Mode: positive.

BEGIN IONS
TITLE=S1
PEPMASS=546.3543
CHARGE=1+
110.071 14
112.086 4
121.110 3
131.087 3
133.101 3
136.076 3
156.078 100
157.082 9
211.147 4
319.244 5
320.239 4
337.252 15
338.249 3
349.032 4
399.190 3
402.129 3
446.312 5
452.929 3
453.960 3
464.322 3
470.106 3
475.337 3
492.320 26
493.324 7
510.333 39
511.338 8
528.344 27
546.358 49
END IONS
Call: C30H47N3O6, [M+H]+: His-CA or an isomer (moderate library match). CC(CCC(=O)NC(Cc1c[nH]cn1)C(=O)O)C1CCC2C3C(O)CC4CC(O)CCC4(C)C3CC(O)C12C The spectrum does not separate it from His-bMCA (CC(CCC(=O)NC(Cc1c[nH]cn1)C(=O)O)C1CCC2C3C(O)C(O)C4CC(O)CCC4(C)C3CCC12C). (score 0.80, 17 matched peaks). RT = 3.4 min.
Fragment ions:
  110.071 C5H8N3+
  112.086 C5H10N3+
  211.147 C16H19+
  337.252 C24H33O+
  492.320 C30H42N3O3+ (3 H2O lost)
  510.333 C30H44N3O4+ (2 H2O lost)
  528.344 C30H46N3O5+ (H2O lost)
  546.358 C30H48N3O6+ (precursor)

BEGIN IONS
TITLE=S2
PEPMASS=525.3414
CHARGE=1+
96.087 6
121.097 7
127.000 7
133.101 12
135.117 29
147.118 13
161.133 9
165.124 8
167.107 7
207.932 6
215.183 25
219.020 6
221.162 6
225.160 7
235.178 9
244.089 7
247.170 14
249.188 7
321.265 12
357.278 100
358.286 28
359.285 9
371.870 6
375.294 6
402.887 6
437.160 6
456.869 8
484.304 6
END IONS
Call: The ion is C29H49O8+. Likely class: Steroids and steroid derivatives. Confidence 0.95. RT = 5.3 min.
Fragment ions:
  133.101 C10H13+
  135.117 C10H15+
  147.118 C11H15+
  161.133 C12H17+
  167.107 C10H15O2+
  247.170 C16H23O2+
  321.265 C17H37O5+
  357.278 C24H37O2+ (C5H12O6 lost)
  358.286 C24H38O2+•

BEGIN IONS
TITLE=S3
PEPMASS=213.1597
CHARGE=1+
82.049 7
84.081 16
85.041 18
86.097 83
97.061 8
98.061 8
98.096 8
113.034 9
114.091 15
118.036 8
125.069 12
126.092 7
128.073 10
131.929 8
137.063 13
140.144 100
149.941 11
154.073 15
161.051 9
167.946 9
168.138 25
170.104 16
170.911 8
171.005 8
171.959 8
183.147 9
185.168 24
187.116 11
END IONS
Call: The ion is C11H21N2O2+. Likely class: Carboxylic acids and derivatives. Confidence 0.95. RT = 2.9 min.
Fragment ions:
  84.081 C5H10N+ (C6H11NO2 lost)
  86.097 C5H12N+ (C6H9NO2 lost)
  98.061 C5H8NO+ (C6H13NO lost)
  98.096 C6H12N+ (C5H9NO2 lost)
  113.034 C4H5N2O2+ (C7H16 lost)
  114.091 C6H12NO+ (C5H9NO lost)
  126.092 C7H12NO+ (C4H9NO lost)
  140.144 C9H18N+ (C2H3NO2 lost)
  168.138 C10H18NO+ (CH3NO lost)

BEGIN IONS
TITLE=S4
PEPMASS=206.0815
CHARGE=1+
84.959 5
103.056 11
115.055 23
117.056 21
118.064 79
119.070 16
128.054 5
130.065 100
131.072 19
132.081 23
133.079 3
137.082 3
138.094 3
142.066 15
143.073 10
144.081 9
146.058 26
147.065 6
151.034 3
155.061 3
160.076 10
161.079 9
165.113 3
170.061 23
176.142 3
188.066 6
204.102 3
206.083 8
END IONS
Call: Neutral formula C11H11NO3 ([M+H]+); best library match Indolelactic acid, SMILES O=C(O)C(O)Cc1c[nH]c2ccccc12. A positional isomer or stereoisomer could give the same spectrum. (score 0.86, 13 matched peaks). RT = 2.8 min.
Fragment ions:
  118.064 C8H8N+ (C3H4O3 lost)
  130.065 C9H8N+ indolylmethyl (quinolinium)
  131.072 C9H9N+•
  132.081 C9H10N+ (C2H2O3 lost)
  144.081 C10H10N+ (CH2O3 lost)
  160.076 C10H10NO+ (CH2O2 lost)
  206.083 C11H12NO3+ (precursor)

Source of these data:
Organism or sample type: Bifidobacterium breve
Mass spectrometer: maXis
Preparation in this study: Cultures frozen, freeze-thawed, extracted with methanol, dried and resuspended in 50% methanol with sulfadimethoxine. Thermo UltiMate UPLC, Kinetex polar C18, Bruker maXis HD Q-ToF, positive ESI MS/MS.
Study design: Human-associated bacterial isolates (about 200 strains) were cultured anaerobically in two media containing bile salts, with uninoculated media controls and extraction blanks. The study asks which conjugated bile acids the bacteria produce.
Sample: method: polar C18 reverse phase, positive ESI, maXis Q-ToF; medium: fecal culture medium with bile salts; time: 72 h anaerobic incubation; material: bacterial culture; strain: Bifidobacterium breve JCP7499; extract: methanol
Data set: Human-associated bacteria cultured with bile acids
